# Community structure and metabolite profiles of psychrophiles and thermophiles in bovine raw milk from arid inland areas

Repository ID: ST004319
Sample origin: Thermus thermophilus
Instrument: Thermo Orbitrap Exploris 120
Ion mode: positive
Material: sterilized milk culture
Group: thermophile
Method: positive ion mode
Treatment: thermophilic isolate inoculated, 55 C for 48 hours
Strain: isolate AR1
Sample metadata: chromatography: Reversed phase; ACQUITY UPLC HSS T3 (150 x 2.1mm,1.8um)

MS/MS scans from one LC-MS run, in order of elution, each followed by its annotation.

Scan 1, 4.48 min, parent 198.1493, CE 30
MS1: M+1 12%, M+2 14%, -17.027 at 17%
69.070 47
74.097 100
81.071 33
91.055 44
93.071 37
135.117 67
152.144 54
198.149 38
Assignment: Composition C11H20NO2+; not identified further. Estimated probability 0.96.
Assigned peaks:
- 198.149 = C11H20NO2+ precursor
- 152.144 = C10H18N+ (CH2O2 lost)
- 135.117 = C10H15+ (CH5NO2 lost)
- 93.071 = C7H9+
- 91.055 = C7H7+
- 81.071 = C6H9+
- 74.097 = C4H12N+
- 69.070 = C5H9+

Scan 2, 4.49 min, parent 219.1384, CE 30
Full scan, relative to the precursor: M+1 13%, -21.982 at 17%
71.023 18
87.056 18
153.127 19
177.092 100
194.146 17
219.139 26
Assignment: Composition C14H19O2+; not identified further. Estimated probability 0.97.
Assigned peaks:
- 219.139 = C14H19O2+ precursor
- 177.092 = C11H13O2+ (C3H6 lost)
- 153.127 = C10H17O+ (C4H2O lost)
Candidates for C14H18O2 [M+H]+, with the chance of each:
- 5-methoxy-6-propan-2-yl-3,4-dihydro-2H-naphthalen-1-one, COc1c(C(C)C)ccc2c1CCCC2=O, p=0.08
- 5,8-dimethyl-6-propan-2-yl-2,3-dihydrochromen-4-one, Cc1cc(C(C)C)c(C)c2c1OCCC2=O, p=0.04
- none of these, p=0.88

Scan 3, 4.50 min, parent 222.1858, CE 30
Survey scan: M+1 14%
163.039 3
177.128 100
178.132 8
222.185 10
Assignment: Composition C14H24NO+; not identified further. Estimated probability 1.00.
Assigned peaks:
- 222.185 = C14H24NO+ precursor
- 177.128 = C12H17O+ (C2H7N lost)

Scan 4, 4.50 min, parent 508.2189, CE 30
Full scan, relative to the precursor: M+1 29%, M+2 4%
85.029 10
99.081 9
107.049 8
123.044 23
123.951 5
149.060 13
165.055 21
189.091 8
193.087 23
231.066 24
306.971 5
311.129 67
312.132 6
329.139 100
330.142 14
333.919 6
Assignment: C25H34NO10+; most likely C25H30O10 as [M+NH4]+. No structure assigned. Estimated probability 0.97.
Assigned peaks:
- 329.139 = C19H21O5+
- 311.129 = C19H19O4+
- 231.066 = C13H11O4+
- 193.087 = C11H13O3+
- 189.091 = C12H13O2+
- 165.055 = C9H9O3+
- 149.060 = C9H9O2+
- 123.044 = C7H7O2+
- 107.049 = C7H7O+
- 99.081 = C6H11O+
- 85.029 = C4H5O2+

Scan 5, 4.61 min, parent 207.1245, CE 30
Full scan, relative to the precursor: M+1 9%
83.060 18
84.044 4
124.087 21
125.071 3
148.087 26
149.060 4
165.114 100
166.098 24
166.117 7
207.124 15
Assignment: Composition C10H15N4O+; not identified further. Estimated probability 0.95.
Assigned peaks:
- 207.124 = C10H15N4O+ precursor
- 166.098 = C8H12N3O+ (C2H3N lost)
- 165.114 = C8H13N4+ (C2H2O lost)
- 148.087 = C8H10N3+ (C2H5NO lost)
- 124.087 = C6H10N3+ (C4H5NO lost)
- 84.044 = C4H6NO+
- 83.060 = C4H7N2+
